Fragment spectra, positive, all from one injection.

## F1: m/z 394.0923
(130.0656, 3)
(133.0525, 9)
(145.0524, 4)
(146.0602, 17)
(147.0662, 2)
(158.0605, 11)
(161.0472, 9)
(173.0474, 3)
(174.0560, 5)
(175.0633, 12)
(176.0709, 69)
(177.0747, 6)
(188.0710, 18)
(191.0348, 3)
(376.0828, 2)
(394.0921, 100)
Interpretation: No confident match or formula. Observed at 6.4 min.

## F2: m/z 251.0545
(77.0393, 6) (C6H5+)
(105.0337, 39) (C7H5O+)
(121.0287, 65) (C7H5O2+)
(122.0316, 4)
(135.0443, 81) (C8H7O2+)
(136.0462, 4)
(163.0402, 3)
(177.0189, 10) (C9H5O4+ (C3H6O2 lost))
(191.0342, 100) (C10H7O4+ (C2H4O2 lost))
(192.0375, 10)
(233.0824, 6)
(236.0305, 5)
(251.0548, 43) (C12H11O6+ (precursor))
Interpretation: Ion C12H11O6+, likely [M+H]+ of C12H10O6; structure open. Observed at 6.1 min.

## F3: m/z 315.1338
(69.0330, 8) (C4H5O+)
(83.0495, 8) (C5H7O+)
(85.0289, 9) (C4H5O2+)
(91.0550, 16) (C7H7+)
(97.0289, 7) (C5H5O2+)
(107.0863, 17) (C8H11+)
(115.0533, 12) (C9H7+)
(117.0565, 9) (C8H7N+•)
(129.0571, 12) (C9H7N+•)
(130.0660, 14) (C9H8N+)
(135.0808, 34) (C9H11O+)
(146.0600, 7) (C9H8NO+)
(154.0646, 9) (C11H8N+)
(160.0754, 31) (C10H10NO+)
(168.0796, 9)
(174.0546, 7) (C10H8NO2+)
(188.0709, 10) (C11H10NO2+)
(214.0862, 32) (C13H12NO2+)
(230.0812, 15) (C13H12NO3+ (C4H7NO lost))
(280.0972, 25) (C17H14NO3+ (H2O + NH3 lost))
(297.1221, 9) (C17H17N2O3+ (H2O lost))
(315.1354, 100) (C17H19N2O4+ (precursor))
Interpretation: Ion C17H19N2O4+, likely [M+H]+ of C17H18N2O4; structure open. Observed at 5.9 min.

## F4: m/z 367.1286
(77.0395, 7) (C6H5+)
(105.0337, 6) (C7H5O+)
(115.0543, 6) (C9H7+)
(150.0556, 9) (C8H8NO2+)
(173.0476, 10) (C10H7NO2+•)
(174.0557, 9) (C10H8NO2+)
(201.0422, 23) (C11H7NO3+•)
(202.0458, 6)
(244.0741, 10) (C14H12O4+•)
(246.0924, 8) (C17H12NO+)
(260.0716, 19) (C17H10NO2+)
(261.0787, 12) (C17H11NO2+•)
(262.0850, 14) (C14H14O5+•)
(272.0700, 7) (C18H10NO2+ (C2H9NO3 lost))
(274.0869, 10) (C18H12NO2+ (C2H7NO3 lost))
(288.0673, 11)
(289.0728, 8)
(290.0812, 10) (C18H12NO3+ (C2H7NO2 lost))
(317.0676, 8)
(350.1018, 85) (C20H16NO5+ (NH3 lost))
(351.1060, 17)
(367.1288, 100) (C20H19N2O5+ (precursor))
Interpretation: Best ion formula, uncertain: C20H19N2O5+. Observed at 5.8 min.

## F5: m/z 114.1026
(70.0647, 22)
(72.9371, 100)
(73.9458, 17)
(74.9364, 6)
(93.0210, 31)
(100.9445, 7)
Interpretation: Unknown. Observed at 5.8 min.

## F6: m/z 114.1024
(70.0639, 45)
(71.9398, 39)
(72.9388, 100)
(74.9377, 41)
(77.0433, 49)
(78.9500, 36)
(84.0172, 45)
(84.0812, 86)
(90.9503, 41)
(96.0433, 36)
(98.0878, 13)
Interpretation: Not annotated. Observed at 6.6 min.

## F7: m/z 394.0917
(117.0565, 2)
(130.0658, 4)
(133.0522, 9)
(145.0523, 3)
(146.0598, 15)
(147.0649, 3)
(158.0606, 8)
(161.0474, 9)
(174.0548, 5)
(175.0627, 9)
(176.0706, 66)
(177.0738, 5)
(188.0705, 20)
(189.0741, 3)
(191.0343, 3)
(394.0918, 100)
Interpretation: No annotation. Observed at 6.4 min.

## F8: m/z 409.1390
(91.0548, 11) (C7H7+)
(119.0491, 10) (C8H7O+)
(123.0444, 5) (C7H7O2+)
(130.0656, 7) (C9H8N+)
(136.0761, 15) (C8H10NO+)
(156.0791, 5)
(157.0524, 19) (C10H7NO+•)
(158.0603, 17) (C10H8NO+)
(176.0704, 4) (C10H10NO2+)
(184.0755, 5) (C12H10NO+)
(188.0709, 7) (C11H10NO2+)
(200.0695, 5)
(212.0705, 17) (C13H10NO2+)
(225.0660, 6) (C13H9N2O2+)
(226.0745, 39) (C13H10N2O2+•)
(227.0791, 11)
(228.0661, 9) (C13H10NO3+)
(238.0737, 4) (C14H10N2O2+•)
(345.1234, 6) (C21H17N2O3+ (CH2O2 + H2O lost))
(391.1290, 26) (C22H19N2O5+ (H2O lost))
(392.1314, 9)
(409.1395, 100) (C22H21N2O6+ (precursor))
Interpretation: Best ion formula, uncertain: C22H21N2O6+. Observed at 6.1 min.

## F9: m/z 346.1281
(87.0441, 100) (C4H7O2+)
(88.0487, 4)
(154.0657, 5) (C11H8N+)
(182.0601, 3)
(314.1023, 3)
(332.1128, 11) (C17H18NO6+ (CH2 lost))
(346.1280, 19) (C18H20NO6+ (precursor))
Interpretation: Best ion formula, uncertain: C18H20NO6+. Observed at 6.0 min.

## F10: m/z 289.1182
(91.0544, 46) (C7H7+)
(102.0555, 5) (C4H8NO2+)
(103.0543, 9) (C8H7+)
(105.0698, 9) (C8H9+)
(115.0543, 18) (C9H7+)
(116.0508, 4)
(117.0574, 50) (C8H7N+•)
(118.0619, 5)
(125.0722, 4)
(130.0658, 25) (C9H8N+)
(131.0707, 8)
(132.0808, 100) (C9H10N+)
(133.0853, 10)
(160.0763, 11) (C10H10NO+)
(195.0765, 4)
(261.1237, 43) (C14H17N2O3+ (CO lost))
(262.1266, 8)
(289.1182, 15) (C15H17N2O4+ (precursor))
Interpretation: Best ion formula, uncertain: C15H17N2O4+. Likely class: Carboxylic acids and derivatives. Observed at 5.8 min.
Structure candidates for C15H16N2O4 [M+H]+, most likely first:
- CN1C(=O)C2(O)C(O)CCN2C(=O)C1=Cc1ccccc1 (0.21)
- not listed (0.79)

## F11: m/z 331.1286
(87.0441, 100) (C4H7O2+)
(88.0472, 3)
(314.1024, 7) (C17H16NO5+ (NH3 lost))
(331.1293, 17) (C17H19N2O5+ (precursor))
Interpretation: C17H19N2O5+ fits the precursor and fragments; [M+H]+ of C17H18N2O5. Structure not assigned. Observed at 5.6 min.

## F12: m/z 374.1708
(70.0655, 14) (C4H8N+)
(84.0811, 92) (C5H10N+)
(86.0611, 15) (C4H8NO+)
(86.0967, 20) (C5H12N+)
(95.0484, 15) (C6H7O+)
(105.0336, 15) (C7H5O+)
(130.0862, 51) (C6H12NO2+)
(142.0658, 27) (C10H8N+)
(154.0654, 35) (C11H8N+)
(155.0688, 15)
(166.0658, 21) (C12H8N+)
(182.0609, 21) (C12H8NO+)
(209.0719, 23) (C13H9N2O+)
(210.0550, 42) (C13H8NO2+)
(211.0605, 27) (C10H11O5+)
(212.0702, 11) (C13H10NO2+)
(227.0820, 52) (C13H11N2O2+)
(228.0668, 47)
(245.0932, 22) (C13H13N2O3+)
(357.1458, 100) (C19H21N2O5+ (NH3 lost))
(358.1480, 16)
(374.1712, 81) (C19H24N3O5+ (precursor))
Interpretation: Best ion formula, uncertain: C19H24N3O5+. Likely class: Carboxylic acids and derivatives. Observed at 5.7 min.

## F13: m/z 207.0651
(68.9977, 4)
(77.0385, 3)
(89.0391, 8) (C7H5+)
(90.0464, 6)
(91.0543, 3)
(103.0546, 3)
(118.0409, 5)
(121.0286, 100) (C7H5O2+ (C4H6O2 lost))
(122.0325, 7)
(146.0363, 5)
(177.0188, 9) (C9H5O4+ (C2H6 lost))
(189.0548, 16) (C11H9O3+ (H2O lost))
(192.0421, 52) (C10H8O4+•)
(193.0456, 5)
(207.0654, 88) (C11H11O4+ (precursor))
Interpretation: The ion is C11H11O4+. Observed at 5.7 min.

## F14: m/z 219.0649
(77.0387, 18) (C6H5+)
(89.0388, 14) (C7H5+)
(90.0464, 8)
(91.0538, 12) (C7H7+)
(105.0341, 9) (C7H5O+)
(119.0492, 7) (C8H7O+)
(133.0286, 11) (C8H5O2+ (C4H6O2 lost))
(135.0441, 4)
(148.0522, 13) (C9H8O2+•)
(191.0704, 100) (C11H11O3+ (CO lost))
(192.0741, 10)
(206.0569, 6)
(219.0656, 3) (C12H11O4+ (precursor))
Interpretation: The ion is C12H11O4+. Observed at 6.4 min.

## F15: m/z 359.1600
(84.0810, 7) (C5H10N+)
(86.0968, 18) (C5H12N+)
(93.0335, 8) (C6H5O+)
(129.0699, 12) (C10H9+)
(142.0650, 10) (C10H8N+)
(154.0652, 15) (C11H8N+)
(156.0818, 12) (C11H10N+)
(157.0523, 25) (C10H7NO+•)
(158.0596, 22) (C10H8NO+)
(159.0450, 8) (C10H7O2+)
(162.0544, 6) (C9H8NO2+)
(180.0664, 16) (C9H10NO3+)
(184.0760, 13) (C12H10NO+)
(210.0548, 15) (C13H8NO2+)
(212.0708, 36) (C13H10NO2+)
(226.0740, 50) (C13H10N2O2+•)
(228.0676, 9)
(295.1444, 15) (C18H19N2O2+ (CH2O2 + H2O lost))
(326.1028, 7)
(341.1494, 29) (C19H21N2O4+ (H2O lost))
(342.1349, 22) (C19H20NO5+ (NH3 lost))
(359.1600, 100) (C19H23N2O5+ (precursor))
Interpretation: Ion C19H23N2O5+, likely [M+H]+ of C19H22N2O5; structure open. Observed at 6.9 min.

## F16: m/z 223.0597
(68.9980, 5) (C3HO2+)
(77.0391, 14) (C6H5+)
(81.0344, 4) (C5H5O+)
(81.0699, 4)
(89.0382, 5) (C7H5+)
(91.0542, 12) (C7H7+)
(93.0698, 5) (C7H9+)
(103.0544, 13) (C8H7+)
(105.0373, 5)
(107.0485, 6) (C7H7O+)
(121.0656, 5) (C8H9O+)
(123.0447, 4) (C7H7O2+)
(130.0496, 13)
(131.0525, 4)
(137.0241, 15) (C7H5O3+ (C4H6O2 lost))
(149.0236, 17) (C8H5O3+ (C3H6O2 lost))
(149.0601, 23) (C9H9O2+ (C2H2O3 lost))
(151.0391, 9) (C8H7O3+ (C3H4O2 lost))
(165.0550, 5) (C9H9O3+ (C2H2O2 lost))
(177.0551, 19) (C10H9O3+ (CH2O2 lost))
(221.0722, 5)
(223.0598, 100) (C11H11O5+ (precursor))
Interpretation: Ion C11H11O5+, likely [M+H]+ of C11H10O5; structure open. Observed at 6.0 min.

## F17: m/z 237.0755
(77.0388, 13) (C6H5+)
(89.0387, 8) (C7H5+)
(90.0466, 6)
(91.0543, 11) (C7H7+)
(105.0336, 10) (C7H5O+)
(118.0415, 6)
(119.0495, 17) (C8H7O+)
(133.0287, 35) (C8H5O2+)
(134.0324, 4)
(148.0520, 15) (C9H8O2+•)
(191.0704, 100) (C11H11O3+ (CH2O2 lost))
(192.0736, 11)
(219.0654, 51) (C12H11O4+ (H2O lost))
(220.0687, 7)
Interpretation: Ion C12H13O5+, likely [M+H]+ of C12H12O5; structure open. Observed at 6.3 min.

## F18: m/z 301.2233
(70.0652, 55) (C4H8N+)
(71.0488, 3) (C4H7O+)
(95.0612, 3) (C5H7N2+)
(97.0770, 3) (C5H9N2+)
(101.0712, 5)
(103.0555, 4)
(112.0868, 13) (C5H10N3+)
(114.1025, 4) (C5H12N3+)
(115.0861, 4) (C5H11N2O+)
(116.0708, 14) (C5H10NO2+)
(130.0651, 4)
(130.0980, 4) (C5H12N3O+)
(158.0926, 29) (C6H12N3O2+)
(175.1190, 28) (C6H15N4O2+)
(241.1901, 5) (C13H25N2O2+ (CH4N2O lost))
(242.1749, 18) (C13H24NO3+ (CH5N3 lost))
(243.1798, 4)
(254.1286, 3)
(283.2105, 3)
(284.1976, 22) (C14H26N3O3+ (NH3 lost))
(285.1994, 5)
(301.2240, 100) (C14H29N4O3+ (precursor))
Interpretation: C14H28N4O3, [M+H]+: CCCCCCCC(=O)NC(CCCN=C(N)N)C(=O)O or an isomer (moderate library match). Observed at 5.7 min.

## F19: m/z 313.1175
(81.0699, 6) (C6H9+)
(87.0444, 100) (C4H7O2+)
(95.0855, 7) (C7H11+)
(103.0547, 7) (C8H7+)
(107.0489, 14) (C7H7O+)
(116.0651, 4)
(120.0809, 10) (C8H10N+)
(130.0656, 5) (C9H8N+)
(136.0758, 10) (C8H10NO+)
(145.0563, 8)
(146.0609, 6) (C9H8NO+)
(154.0723, 5)
(180.0816, 7) (C13H10N+)
(181.0720, 6)
(184.0658, 5)
(188.0718, 5)
(234.1260, 5)
(235.0259, 5)
(269.1308, 5)
(296.0912, 46) (C17H14NO4+ (NH3 lost))
(297.0943, 10)
(313.1168, 18) (C17H17N2O4+ (precursor))
Interpretation: Best ion formula, uncertain: C17H17N2O4+. Observed at 5.7 min.

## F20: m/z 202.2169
(59.0679, 4)
(69.0703, 5) (C5H9+)
(71.0857, 67) (C5H11+)
(76.0757, 88) (C3H10NO+)
(83.0871, 4)
(85.0287, 4)
(85.1012, 60) (C6H13+)
(86.1036, 4)
(128.0622, 3)
(155.0819, 3)
(202.2171, 100) (C12H28NO+ (precursor))
Interpretation: Ion C12H28NO+, likely [M+H]+ of C12H27NO; structure open. Observed at 6.6 min.

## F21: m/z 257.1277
(91.0541, 100) (C7H7+)
(92.0575, 7)
(132.0809, 33) (C9H10N+)
(229.1337, 26) (C14H17N2O+ (CO lost))
(230.1369, 4)
(257.1283, 5) (C15H17N2O2+ (precursor))
Interpretation: The ion is C15H17N2O2+. Observed at 6.6 min.

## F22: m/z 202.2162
(58.0649, 2)
(69.0704, 6) (C5H9+)
(71.0858, 60) (C5H11+)
(72.0899, 3)
(76.0758, 64) (C3H10NO+)
(81.0345, 2)
(81.0703, 3) (C6H9+)
(83.0862, 3) (C6H11+)
(85.1012, 50) (C6H13+)
(86.1044, 6)
(91.0550, 5)
(115.0549, 4)
(116.0518, 2)
(124.0386, 3)
(128.0624, 3)
(131.0027, 2)
(134.0988, 2)
(184.2082, 3)
(186.2015, 2)
(202.2171, 100) (C12H28NO+ (precursor))
Interpretation: Ion C12H28NO+, likely [M+H]+ of C12H27NO; structure open. Observed at 6.9 min.

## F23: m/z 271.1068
(77.0384, 25) (C6H5+)
(91.0545, 96) (C7H7+)
(94.0290, 60) (C5H4NO+)
(103.0531, 26)
(115.0538, 37) (C9H7+)
(116.0491, 25) (C8H6N+)
(117.0580, 32) (C8H7N+•)
(130.0657, 39) (C9H8N+)
(132.0813, 82) (C9H10N+)
(153.0670, 32)
(154.0654, 23) (C11H8N+)
(158.0592, 51) (C10H8NO+)
(160.0754, 30) (C10H10NO+)
(167.0731, 54) (C12H9N+•)
(168.0799, 54) (C12H10N+)
(225.1017, 76) (C14H13N2O+ (CH2O2 lost))
(229.0961, 25)
(243.1117, 50)
(253.0968, 73) (C15H13N2O2+ (H2O lost))
(257.0447, 46)
(258.0521, 48)
(271.1082, 100) (C15H15N2O3+ (precursor))
Interpretation: Ion C15H15N2O3+, likely [M+H]+ of C15H14N2O3; structure open. Observed at 6.5 min.

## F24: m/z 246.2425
(70.0653, 5)
(72.0442, 1)
(85.1018, 1)
(88.0761, 9)
(91.0546, 2)
(100.0760, 17)
(101.0804, 1)
(102.0912, 2)
(103.0542, 1)
(106.0865, 7)
(115.0559, 1)
(120.0812, 1)
(130.0680, 1)
(147.0441, 1)
(154.0647, 1)
(185.0968, 1)
(195.0801, 1)
(202.2160, 1)
(205.0124, 1)
(228.2329, 6) (C14H30NO+ (H2O lost))
(229.2360, 1)
(246.2432, 100) (C14H32NO2+ (precursor))
Interpretation: The ion is C14H32NO2+. Observed at 6.9 min.

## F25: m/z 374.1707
(84.0810, 100) (C5H10N+)
(105.0322, 5)
(130.0865, 18) (C6H12NO2+)
(142.0656, 7) (C10H8N+)
(143.0916, 8)
(145.0647, 4) (C10H9O+)
(154.0653, 10) (C11H8N+)
(155.0625, 5)
(155.0677, 5)
(182.0597, 9) (C12H8NO+)
(184.0742, 5)
(189.0746, 6)
(210.0551, 40) (C13H8NO2+)
(224.1077, 5) (C15H14NO+)
(227.0826, 25) (C13H11N2O2+)
(228.0648, 22) (C13H10NO3+)
(238.0524, 8)
(245.0923, 20) (C13H13N2O3+)
(329.1496, 9) (C18H21N2O4+ (CH3NO lost))
(357.1438, 38) (C19H21N2O5+ (NH3 lost))
(358.1449, 15)
(374.1716, 73) (C19H24N3O5+ (precursor))
Interpretation: Best ion formula, uncertain: C19H24N3O5+. Likely class: Carboxylic acids and derivatives. Observed at 6.2 min.

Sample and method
Species: Talaromyces amestolkiae
Instrument: impact II
Preparation in this study: Fungal extracts analyzed on a Bruker Impact II QTOF mass spectrometer.
Study design: A set of extracts from Amazonian fungal strains (endophytes, soil and sediment fungi) analyzed by LC-MS on an Impact II instrument. Runs are different species, with no treatment groups.
Material: fungal extract
Study: Set of Amazonian fungal strains part 3
MassIVE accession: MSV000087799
